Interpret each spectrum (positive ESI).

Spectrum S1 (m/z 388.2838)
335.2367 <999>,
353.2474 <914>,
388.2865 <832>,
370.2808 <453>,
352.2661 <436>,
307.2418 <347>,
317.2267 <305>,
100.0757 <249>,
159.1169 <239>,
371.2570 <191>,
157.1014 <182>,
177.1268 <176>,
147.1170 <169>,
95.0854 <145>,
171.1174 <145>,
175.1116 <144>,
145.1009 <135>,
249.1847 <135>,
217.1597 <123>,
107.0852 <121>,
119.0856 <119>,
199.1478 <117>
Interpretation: Composition C24H38NO3+; not identified further. Likely class: Steroids and steroid derivatives. (p = 0.97). Observed at 11.3 min.
Assigned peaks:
95.0854 C7H11+
100.0757 C5H10NO+
107.0852 C8H11+
119.0856 C9H11+
145.1009 C11H13+
147.1170 C11H15+
157.1014 C12H13+
159.1169 C12H15+
171.1174 C13H15+
175.1116 C12H15O+
177.1268 C12H17O+
199.1478 C15H19+
249.1847 C16H25O2+
307.2418 C23H31+ loss of CH7NO3
317.2267 C24H29+ loss of H9NO3
335.2367 C24H31O+ loss of 2 H2O + NH3
353.2474 C24H33O2+ loss of H2O + NH3
371.2570 C24H35O3+ loss of NH3
388.2865 C24H38NO3+ (precursor)
Possible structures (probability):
CC(CCC(N)=O)C1CCC2C3C(=O)CC4CC(=O)CCC4(C)C3CCC12C as [M+H]+ (in silico): 9%
3-Oxo-5beta-chola-7,9(11)-dien-24-oic Acid, CC(CCC(=O)O)C1CCC2C3=CCC4CC(=O)CCC4(C)C3=CCC21C as [M+NH4]+: 6%
none of these: 85%

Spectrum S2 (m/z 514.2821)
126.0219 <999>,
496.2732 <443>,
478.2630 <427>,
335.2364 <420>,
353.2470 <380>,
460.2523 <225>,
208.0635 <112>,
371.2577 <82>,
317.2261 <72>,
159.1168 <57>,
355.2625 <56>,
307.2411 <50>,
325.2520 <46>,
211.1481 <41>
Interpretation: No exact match. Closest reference: taurohyocholic acid, CC(CCC(=O)NCCS(=O)(=O)O)C1CCC2C3C(O)C(O)C4CC(O)CCC4(C)C3CCC12C ([M+H-H2O]+ 498.2884), shifted by +15.9949 (+O). (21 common, 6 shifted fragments) That gives C26H44NO7S+. The scaffold is a hypothesis. Observed at 11.2 min.
Assigned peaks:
126.0219 C2H8NO3S+
159.1168 C12H15+
208.0635 C7H14NO4S+
211.1481 C16H19+
335.2364 C24H31O+
353.2470 C24H33O2+
355.2625 C24H35O2+
371.2577 C24H35O3+
478.2630 C26H40NO5S+ loss of 2 H2O
496.2732 C26H42NO6S+ loss of H2O

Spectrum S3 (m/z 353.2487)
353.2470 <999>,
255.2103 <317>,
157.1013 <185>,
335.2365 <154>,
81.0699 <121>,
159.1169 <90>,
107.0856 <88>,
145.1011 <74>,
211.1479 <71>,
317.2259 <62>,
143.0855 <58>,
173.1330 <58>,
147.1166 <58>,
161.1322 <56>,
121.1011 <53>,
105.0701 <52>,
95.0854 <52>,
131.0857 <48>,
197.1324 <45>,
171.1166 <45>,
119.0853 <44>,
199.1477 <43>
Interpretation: Composition C24H33O2+; not identified further. Likely class: Steroids and steroid derivatives. (p = 0.99) Co-elutes with S1, which gives this ion as a fragment: possibly formed in the source. Observed at 11.3 min.
Assigned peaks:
81.0699 C6H9+
95.0854 C7H11+
105.0701 C8H9+
107.0856 C8H11+
119.0853 C9H11+
121.1011 C9H13+
131.0857 C10H11+
143.0855 C11H11+
145.1011 C11H13+
147.1166 C11H15+
157.1013 C12H13+
159.1169 C12H15+
161.1322 C12H17+
171.1166 C13H15+
173.1330 C13H17+
197.1324 C15H17+
199.1477 C15H19+
211.1479 C16H19+
255.2103 C19H27+ loss of C5H6O2
317.2259 C24H29+ loss of 2 H2O
335.2365 C24H31O+ loss of H2O
353.2470 C24H33O2+ (precursor)

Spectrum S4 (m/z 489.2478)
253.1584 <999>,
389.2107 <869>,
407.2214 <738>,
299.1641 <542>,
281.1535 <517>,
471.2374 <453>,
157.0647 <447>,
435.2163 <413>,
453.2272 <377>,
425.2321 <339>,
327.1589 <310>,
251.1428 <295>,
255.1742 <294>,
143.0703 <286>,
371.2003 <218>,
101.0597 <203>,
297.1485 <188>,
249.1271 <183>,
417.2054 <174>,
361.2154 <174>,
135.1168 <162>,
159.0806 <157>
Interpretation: Composition C27H37O8+; not identified further. (p = 0.99). Observed at 11.2 min.
Assigned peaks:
101.0597 C5H9O2+
135.1168 C10H15+
143.0703 C7H11O3+
157.0647 C11H9O+
159.0806 C11H11O+
249.1271 C18H17O+
251.1428 C18H19O+
253.1584 C18H21O+
255.1742 C18H23O+
281.1535 C19H21O2+
297.1485 C19H21O3+
299.1641 C19H23O3+
327.1589 C20H23O4+
361.2154 C25H29O2+
371.2003 C26H27O2+
389.2107 C26H29O3+
407.2214 C26H31O4+ loss of CH6O4
417.2054 C27H29O4+ loss of H8O4
425.2321 C26H33O5+ loss of CH2O2 + H2O
435.2163 C27H31O5+ loss of 3 H2O
453.2272 C27H33O6+ loss of 2 H2O
471.2374 C27H35O7+ loss of H2O

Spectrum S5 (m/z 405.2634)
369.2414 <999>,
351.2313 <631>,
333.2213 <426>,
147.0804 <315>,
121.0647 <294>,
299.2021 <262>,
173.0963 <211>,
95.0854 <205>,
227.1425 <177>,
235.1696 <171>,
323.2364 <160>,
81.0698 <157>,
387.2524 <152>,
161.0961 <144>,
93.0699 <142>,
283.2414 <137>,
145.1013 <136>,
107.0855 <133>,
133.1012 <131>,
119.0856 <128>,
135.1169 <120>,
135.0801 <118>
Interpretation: Composition C24H37O5+; not identified further. This ion alone may not settle the call. (p = 0.96). Observed at 11.3 min.
Assigned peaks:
81.0698 C6H9+
93.0699 C7H9+
95.0854 C7H11+
107.0855 C8H11+
119.0856 C9H11+
121.0647 C8H9O+
133.1012 C10H13+
135.0801 C9H11O+
135.1169 C10H15+
145.1013 C11H13+
147.0804 C10H11O+
161.0961 C11H13O+
173.0963 C12H13O+
227.1425 C16H19O+
235.1696 C15H23O2+
283.2414 C21H31+
323.2364 C23H31O+ loss of CH6O4
333.2213 C24H29O+ loss of H8O4
351.2313 C24H31O2+ loss of 3 H2O
369.2414 C24H33O3+ loss of 2 H2O
387.2524 C24H35O4+ loss of H2O

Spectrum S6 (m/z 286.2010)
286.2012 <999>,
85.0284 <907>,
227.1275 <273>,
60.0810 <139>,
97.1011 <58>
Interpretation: Composition C15H28NO4+; not identified further. Likely class: Fatty Acyls. (p = 1.00). Observed at 11.2 min.
Assigned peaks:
60.0810 C3H10N+
85.0284 C4H5O2+
97.1011 C7H13+
227.1275 C12H19O4+ loss of C3H9N
286.2012 C15H28NO4+ (precursor)

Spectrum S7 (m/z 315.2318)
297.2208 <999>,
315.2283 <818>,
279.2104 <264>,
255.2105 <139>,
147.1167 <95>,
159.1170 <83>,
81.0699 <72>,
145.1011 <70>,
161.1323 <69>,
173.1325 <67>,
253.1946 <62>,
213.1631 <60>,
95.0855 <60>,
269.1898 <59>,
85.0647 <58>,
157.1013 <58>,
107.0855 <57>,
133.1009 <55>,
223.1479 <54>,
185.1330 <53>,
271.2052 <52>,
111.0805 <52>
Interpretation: Tentative: Progesterone (C21H30O2, [M+H]+), CC(=O)C1CCC2C3CC=C4CC(=O)CCC4(C)C3CCC12C, or a close isomer. Observed at 11.1 min.
Assigned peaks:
133.1009 C10H13+
145.1011 C11H13+
147.1167 C11H15+
157.1013 C12H13+
159.1170 C12H15+
173.1325 C13H17+
185.1330 C14H17+
213.1631 C16H21+
253.1946 C19H25+ loss of C2H6O2
255.2105 C19H27+ loss of C2H4O2
269.1898 C19H25O+ loss of C2H6O
271.2052 C19H27O+ loss of C2H4O
279.2104 C21H27+ loss of 2 H2O
297.2208 C21H29O+ loss of H2O
315.2283 C21H31O2+ (precursor)

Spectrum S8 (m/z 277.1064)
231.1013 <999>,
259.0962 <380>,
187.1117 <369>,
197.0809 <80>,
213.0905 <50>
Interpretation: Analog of 8,9-epoxy-14-oxo-germacra-1,10E,4,5Z,7,11-trienolide (C=C1C(=O)OC2C=C(C)CCC=C(C=O)C3OC3C12); mass difference +15.9949, +O. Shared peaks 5, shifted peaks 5. So [M+H]+ of C15H16O5. Suggests an extra oxygen (hydroxylated or oxidized form). Treat the relationship as a lead only. Observed at 11.3 min.
Assigned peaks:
187.1117 C13H15O+ loss of C2H2O4
213.0905 C14H13O2+ loss of CH2O2 + H2O
231.1013 C14H15O3+ loss of CH2O2
259.0962 C15H15O4+ loss of H2O

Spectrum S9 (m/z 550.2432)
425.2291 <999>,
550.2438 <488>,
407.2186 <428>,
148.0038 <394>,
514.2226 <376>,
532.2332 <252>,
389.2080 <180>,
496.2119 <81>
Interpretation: C26H41NNaO8S+; most likely C26H41NO8S as [M+Na]+. No structure assigned. Likely class: Steroids and steroid derivatives. (p = 0.97). Observed at 11.2 min.
Assigned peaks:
425.2291 C24H34NaO5+
532.2332 C26H39NNaO7S+ loss of H2O
550.2438 C26H41NNaO8S+ (precursor)

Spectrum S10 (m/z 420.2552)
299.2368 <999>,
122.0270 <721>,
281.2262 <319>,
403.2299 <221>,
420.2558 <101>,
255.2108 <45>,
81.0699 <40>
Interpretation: C24H38NO3S+; most likely C24H37NO3S as [M+H]+. No structure assigned. (p = 0.96). Observed at 11.2 min.
Assigned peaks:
81.0699 C6H9+
122.0270 C3H8NO2S+
255.2108 C19H27+
281.2262 C21H29+
299.2368 C21H31O+
403.2299 C24H35O3S+ loss of NH3
420.2558 C24H38NO3S+ (precursor)

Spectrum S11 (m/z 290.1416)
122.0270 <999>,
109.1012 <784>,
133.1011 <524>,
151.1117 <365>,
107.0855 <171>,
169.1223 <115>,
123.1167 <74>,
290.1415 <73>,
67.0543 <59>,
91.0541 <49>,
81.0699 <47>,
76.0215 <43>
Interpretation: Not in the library, but it fragments like 3-hydroxydecanoyl cysteine (CCCCCCCC(O)CC(=O)NC(CS)C(=O)O) offset by -2.0157 = -H2. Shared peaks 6, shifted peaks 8. Formula C13H23NO4S, [M+H]+. The link is tentative. Observed at 11.2 min.
Assigned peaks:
67.0543 C5H7+
76.0215 C2H6NS+
81.0699 C6H9+
91.0541 C7H7+
107.0855 C8H11+
109.1012 C8H13+
122.0270 C3H8NO2S+
123.1167 C9H15+
133.1011 C10H13+
151.1117 C10H15O+
290.1415 C13H24NO4S+ (precursor)

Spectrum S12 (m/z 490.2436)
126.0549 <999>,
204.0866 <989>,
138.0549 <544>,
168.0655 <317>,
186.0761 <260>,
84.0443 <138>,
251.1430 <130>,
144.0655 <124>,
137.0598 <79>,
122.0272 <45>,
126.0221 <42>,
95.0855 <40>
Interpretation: C26H36NO8+; most likely C26H35NO8 as [M+H]+. No structure assigned. (p = 0.92). Observed at 11.1 min.
Assigned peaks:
84.0443 C4H6NO+
95.0855 C7H11+
126.0549 C6H8NO2+
137.0598 C8H9O2+
138.0549 C7H8NO2+
144.0655 C6H10NO3+
168.0655 C8H10NO3+
186.0761 C8H12NO4+
204.0866 C8H14NO5+
251.1430 C18H19O+
Possible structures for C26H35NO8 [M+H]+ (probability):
CC(=O)NC1C(OC2CC(=O)C3(C)CCC4c5ccc(O)cc5CCC4C23)OC(CO)C(O)C1O: 11%
CC(=O)NC1C(OC2CC3C4CCc5cc(O)ccc5C4CCC3(C)C2=O)OC(CO)C(O)C1O (in silico): 6%
none of these: 83%

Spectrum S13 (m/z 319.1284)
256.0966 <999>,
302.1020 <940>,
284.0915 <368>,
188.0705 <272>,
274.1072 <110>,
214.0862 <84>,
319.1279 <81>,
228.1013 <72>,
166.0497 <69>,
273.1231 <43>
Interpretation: Composition C16H19N2O5+; not identified further. (p = 0.98). Observed at 11.4 min.
Assigned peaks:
166.0497 C8H8NO3+
188.0705 C11H10NO2+
214.0862 C13H12NO2+
228.1013 C14H14NO2+ loss of C2H5NO3
256.0966 C15H14NO3+ loss of CH5NO2
273.1231 C15H17N2O3+ loss of CH2O2
274.1072 C15H16NO4+ loss of CH3NO
284.0915 C16H14NO4+ loss of H2O + NH3
302.1020 C16H16NO5+ loss of NH3
319.1279 C16H19N2O5+ (precursor)

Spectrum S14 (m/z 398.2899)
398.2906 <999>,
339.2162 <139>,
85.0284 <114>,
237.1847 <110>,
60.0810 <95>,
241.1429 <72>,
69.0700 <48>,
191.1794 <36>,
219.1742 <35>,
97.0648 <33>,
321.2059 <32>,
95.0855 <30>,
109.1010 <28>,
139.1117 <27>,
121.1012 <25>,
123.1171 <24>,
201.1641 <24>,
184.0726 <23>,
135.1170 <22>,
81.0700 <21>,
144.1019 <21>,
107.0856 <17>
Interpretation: Level 3: CAR 15:2;O | C22H39NO5 | [M+H]+. Observed at 11.2 min.
Assigned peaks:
60.0810 C3H10N+
69.0700 C5H9+
81.0700 C6H9+
85.0284 C4H5O2+
95.0855 C7H11+
97.0648 C6H9O+
107.0856 C8H11+
109.1010 C8H13+
121.1012 C9H13+
123.1171 C9H15+
135.1170 C10H15+
139.1117 C9H15O+
144.1019 C7H14NO2+
184.0726 C9H12O4+•
191.1794 C14H23+
201.1641 C15H21+
219.1742 C15H23O+
237.1847 C15H25O2+
241.1429 C13H21O4+
321.2059 C19H29O4+ loss of C3H11NO
339.2162 C19H31O5+ loss of C3H9N
398.2906 C22H40NO5+ (precursor)

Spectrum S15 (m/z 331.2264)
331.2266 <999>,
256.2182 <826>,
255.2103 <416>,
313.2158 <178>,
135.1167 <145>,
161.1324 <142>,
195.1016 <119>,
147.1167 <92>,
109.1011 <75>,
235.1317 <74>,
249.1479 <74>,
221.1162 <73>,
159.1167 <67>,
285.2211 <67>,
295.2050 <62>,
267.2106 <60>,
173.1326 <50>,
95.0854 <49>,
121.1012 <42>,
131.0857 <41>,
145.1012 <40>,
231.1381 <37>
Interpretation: Composition C21H31O3+; not identified further. Likely class: Steroids and steroid derivatives. (p = 0.99). Observed at 11.3 min.
Assigned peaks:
95.0854 C7H11+
109.1011 C8H13+
121.1012 C9H13+
131.0857 C10H11+
135.1167 C10H15+
145.1012 C11H13+
147.1167 C11H15+
159.1167 C12H15+
161.1324 C12H17+
173.1326 C13H17+
195.1016 C11H15O3+
221.1162 C13H17O3+
231.1381 C15H19O2+
249.1479 C15H21O3+ loss of C6H10
255.2103 C19H27+ loss of C2H4O3
256.2182 C19H28+•
267.2106 C20H27+ loss of CH2O2 + H2O
285.2211 C20H29O+ loss of CH2O2
295.2050 C21H27O+ loss of 2 H2O
313.2158 C21H29O2+ loss of H2O
331.2266 C21H31O3+ (precursor)

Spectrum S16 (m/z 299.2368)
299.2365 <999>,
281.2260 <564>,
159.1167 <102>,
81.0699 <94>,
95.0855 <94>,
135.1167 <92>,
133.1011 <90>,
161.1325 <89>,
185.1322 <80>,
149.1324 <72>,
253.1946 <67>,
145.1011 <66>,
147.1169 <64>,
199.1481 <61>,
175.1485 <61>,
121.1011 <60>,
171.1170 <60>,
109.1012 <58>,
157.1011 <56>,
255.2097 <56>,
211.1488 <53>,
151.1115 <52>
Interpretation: Composition C21H31O+; not identified further. (p = 1.00). Observed at 11.4 min.
Assigned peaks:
81.0699 C6H9+
95.0855 C7H11+
109.1012 C8H13+
121.1011 C9H13+
133.1011 C10H13+
135.1167 C10H15+
145.1011 C11H13+
147.1169 C11H15+
149.1324 C11H17+
151.1115 C10H15O+
157.1011 C12H13+
159.1167 C12H15+
161.1325 C12H17+
171.1170 C13H15+
175.1485 C13H19+
185.1322 C14H17+
199.1481 C15H19+
211.1488 C16H19+ loss of C5H12O
253.1946 C19H25+ loss of C2H6O
255.2097 C19H27+ loss of C2H4O
281.2260 C21H29+ loss of H2O
299.2365 C21H31O+ (precursor)

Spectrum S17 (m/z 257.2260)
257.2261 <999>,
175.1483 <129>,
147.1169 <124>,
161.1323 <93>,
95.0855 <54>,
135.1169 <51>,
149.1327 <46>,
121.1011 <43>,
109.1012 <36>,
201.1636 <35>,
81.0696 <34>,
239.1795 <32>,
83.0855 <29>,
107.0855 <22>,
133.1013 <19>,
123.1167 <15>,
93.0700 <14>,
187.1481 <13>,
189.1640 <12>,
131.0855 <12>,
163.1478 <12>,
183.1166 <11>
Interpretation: Composition C19H29+; not identified further. Likely class: Steroids and steroid derivatives. (p = 1.00). Observed at 11.3 min.
Assigned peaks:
81.0696 C6H9+
83.0855 C6H11+
93.0700 C7H9+
95.0855 C7H11+
107.0855 C8H11+
109.1012 C8H13+
121.1011 C9H13+
123.1167 C9H15+
131.0855 C10H11+
133.1013 C10H13+
135.1169 C10H15+
147.1169 C11H15+
149.1327 C11H17+
161.1323 C12H17+ loss of C7H12
163.1478 C12H19+ loss of C7H10
175.1483 C13H19+ loss of C6H10
187.1481 C14H19+ loss of C5H10
189.1640 C14H21+ loss of C5H8
201.1636 C15H21+ loss of C4H8
257.2261 C19H29+ (precursor)

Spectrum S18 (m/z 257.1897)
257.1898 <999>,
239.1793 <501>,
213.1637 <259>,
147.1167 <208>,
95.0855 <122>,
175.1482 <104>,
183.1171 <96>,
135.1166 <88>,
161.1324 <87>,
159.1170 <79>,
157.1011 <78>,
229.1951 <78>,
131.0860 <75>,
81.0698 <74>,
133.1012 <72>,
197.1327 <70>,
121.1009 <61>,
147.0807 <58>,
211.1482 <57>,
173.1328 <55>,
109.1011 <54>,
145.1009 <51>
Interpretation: Composition C18H25O+; not identified further. (p = 1.00). Observed at 11.2 min.
Assigned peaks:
81.0698 C6H9+
95.0855 C7H11+
109.1011 C8H13+
121.1009 C9H13+
131.0860 C10H11+
133.1012 C10H13+
135.1166 C10H15+
145.1009 C11H13+
147.0807 C10H11O+
147.1167 C11H15+
157.1011 C12H13+
159.1170 C12H15+ loss of C6H10O
161.1324 C12H17+ loss of C6H8O
173.1328 C13H17+ loss of C5H8O
175.1482 C13H19+ loss of C5H6O
183.1171 C14H15+ loss of C4H10O
197.1327 C15H17+ loss of C3H8O
211.1482 C16H19+ loss of C2H6O
213.1637 C16H21+ loss of C2H4O
229.1951 C17H25+ loss of CO
239.1793 C18H23+ loss of H2O
257.1898 C18H25O+ (precursor)

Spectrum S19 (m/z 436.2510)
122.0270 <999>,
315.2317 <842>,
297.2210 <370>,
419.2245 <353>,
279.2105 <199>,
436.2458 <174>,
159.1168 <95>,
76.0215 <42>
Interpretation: Composition C24H38NO4S+; not identified further. Likely class: Steroids and steroid derivatives. (p = 1.00). Observed at 11.3 min.
Assigned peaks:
76.0215 C2H6NS+
122.0270 C3H8NO2S+
159.1168 C12H15+
279.2105 C21H27+
297.2210 C21H29O+
315.2317 C21H31O2+
419.2245 C24H35O4S+ loss of NH3

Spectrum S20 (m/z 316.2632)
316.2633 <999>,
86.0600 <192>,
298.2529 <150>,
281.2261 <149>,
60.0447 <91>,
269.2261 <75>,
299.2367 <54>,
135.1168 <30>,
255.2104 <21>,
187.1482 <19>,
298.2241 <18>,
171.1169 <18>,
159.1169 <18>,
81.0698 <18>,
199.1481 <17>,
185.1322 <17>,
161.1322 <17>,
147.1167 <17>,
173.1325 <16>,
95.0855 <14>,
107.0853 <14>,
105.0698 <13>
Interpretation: Composition C21H34NO+; not identified further. (p = 0.96). Observed at 11.2 min.
Assigned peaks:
60.0447 C2H6NO+
81.0698 C6H9+
86.0600 C4H8NO+
95.0855 C7H11+
105.0698 C8H9+
107.0853 C8H11+
135.1168 C10H15+
147.1167 C11H15+
159.1169 C12H15+
161.1322 C12H17+
171.1169 C13H15+
173.1325 C13H17+
185.1322 C14H17+
187.1482 C14H19+
199.1481 C15H19+
255.2104 C19H27+ loss of C2H7NO
269.2261 C20H29+ loss of CH5NO
281.2261 C21H29+ loss of H2O + NH3
298.2529 C21H32N+ loss of H2O
299.2367 C21H31O+ loss of NH3
316.2633 C21H34NO+ (precursor)

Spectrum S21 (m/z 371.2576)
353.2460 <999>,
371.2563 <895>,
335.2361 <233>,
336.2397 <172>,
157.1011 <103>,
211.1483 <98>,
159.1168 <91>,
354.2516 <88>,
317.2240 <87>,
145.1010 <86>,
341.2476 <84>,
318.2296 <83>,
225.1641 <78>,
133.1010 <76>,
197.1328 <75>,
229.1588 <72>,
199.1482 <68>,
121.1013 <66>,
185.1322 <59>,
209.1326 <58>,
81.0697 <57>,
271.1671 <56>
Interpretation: Composition C24H35O3+; not identified further. (p = 1.00). Observed at 11.2 min.
Assigned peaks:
81.0697 C6H9+
121.1013 C9H13+
133.1010 C10H13+
145.1010 C11H13+
157.1011 C12H13+
159.1168 C12H15+
185.1322 C14H17+
197.1328 C15H17+
199.1482 C15H19+
209.1326 C16H17+
211.1483 C16H19+
225.1641 C17H21+
229.1588 C16H21O+
335.2361 C24H31O+ loss of 2 H2O
341.2476 C23H33O2+ loss of CH2O
353.2460 C24H33O2+ loss of H2O
371.2563 C24H35O3+ (precursor)

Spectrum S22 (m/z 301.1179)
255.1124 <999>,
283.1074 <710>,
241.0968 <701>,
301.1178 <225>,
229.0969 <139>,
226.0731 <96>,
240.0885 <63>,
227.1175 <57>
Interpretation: Composition C16H17N2O4+; not identified further. (p = 1.00). Observed at 11.4 min.
Assigned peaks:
227.1175 C14H15N2O+ loss of C2H2O3
229.0969 C13H13N2O2+ loss of C3H4O2
241.0968 C14H13N2O2+ loss of C2H4O2
255.1124 C15H15N2O2+ loss of CH2O2
283.1074 C16H15N2O3+ loss of H2O
301.1178 C16H17N2O4+ (precursor)

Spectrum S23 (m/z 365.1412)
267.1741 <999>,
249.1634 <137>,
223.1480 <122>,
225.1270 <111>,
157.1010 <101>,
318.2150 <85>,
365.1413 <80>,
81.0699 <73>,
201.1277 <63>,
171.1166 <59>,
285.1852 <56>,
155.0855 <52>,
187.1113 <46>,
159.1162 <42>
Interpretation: Tentative composition C19H25O5S+. (p = 0.63). Observed at 11.2 min.
Assigned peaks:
81.0699 C6H9+
155.0855 C12H11+
157.1010 C12H13+
159.1162 C12H15+
171.1166 C13H15+
187.1113 C13H15O+
201.1277 C14H17O+
223.1480 C17H19+
225.1270 C16H17O+
267.1741 C19H23O+ loss of H2O4S
285.1852 C19H25O2+ loss of SO3
365.1413 C19H25O5S+ (precursor)

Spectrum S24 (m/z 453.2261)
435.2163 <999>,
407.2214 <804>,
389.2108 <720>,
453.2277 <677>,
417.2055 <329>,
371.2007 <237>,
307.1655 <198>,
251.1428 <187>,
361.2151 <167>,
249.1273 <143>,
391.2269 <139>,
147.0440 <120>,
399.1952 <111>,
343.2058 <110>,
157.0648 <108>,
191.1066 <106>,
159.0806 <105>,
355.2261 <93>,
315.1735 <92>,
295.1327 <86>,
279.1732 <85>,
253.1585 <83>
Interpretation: Composition C27H33O6+; not identified further. (p = 0.97). Observed at 11.2 min.
Assigned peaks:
147.0440 C9H7O2+
157.0648 C11H9O+
159.0806 C11H11O+
191.1066 C12H15O2+
249.1273 C18H17O+
251.1428 C18H19O+
253.1585 C18H21O+
279.1732 C20H23O+
295.1327 C19H19O3+
315.1735 C23H23O+
343.2058 C25H27O+
355.2261 C23H31O3+ loss of C4H2O3
361.2151 C25H29O2+ loss of C2H4O4
371.2007 C26H27O2+ loss of CH6O4
389.2108 C26H29O3+ loss of CH2O2 + H2O
391.2269 C26H31O3+ loss of CH2O3
399.1952 C27H27O3+ loss of 3 H2O
407.2214 C26H31O4+ loss of CH2O2
417.2055 C27H29O4+ loss of 2 H2O
435.2163 C27H31O5+ loss of H2O
453.2277 C27H33O6+ (precursor)

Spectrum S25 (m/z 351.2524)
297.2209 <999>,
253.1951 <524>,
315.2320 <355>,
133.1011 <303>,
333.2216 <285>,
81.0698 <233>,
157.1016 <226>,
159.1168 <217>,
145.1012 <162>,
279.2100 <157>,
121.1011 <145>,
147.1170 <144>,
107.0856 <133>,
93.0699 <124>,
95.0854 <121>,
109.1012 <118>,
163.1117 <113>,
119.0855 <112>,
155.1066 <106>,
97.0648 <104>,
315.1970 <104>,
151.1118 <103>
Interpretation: Composition C21H35O4+; not identified further. Likely class: Steroids and steroid derivatives. (p = 1.00). Observed at 11.1 min.
Assigned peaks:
81.0698 C6H9+
93.0699 C7H9+
95.0854 C7H11+
97.0648 C6H9O+
107.0856 C8H11+
109.1012 C8H13+
119.0855 C9H11+
121.1011 C9H13+
133.1011 C10H13+
145.1012 C11H13+
147.1170 C11H15+
151.1118 C10H15O+
155.1066 C9H15O2+
157.1016 C12H13+
159.1168 C12H15+
163.1117 C11H15O+
253.1951 C19H25+ loss of C2H10O4
279.2100 C21H27+ loss of H8O4
297.2209 C21H29O+ loss of 3 H2O
315.2320 C21H31O2+ loss of 2 H2O

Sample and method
Organism: Homo sapiens
Method: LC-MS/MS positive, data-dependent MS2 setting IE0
Material: meconium
Study: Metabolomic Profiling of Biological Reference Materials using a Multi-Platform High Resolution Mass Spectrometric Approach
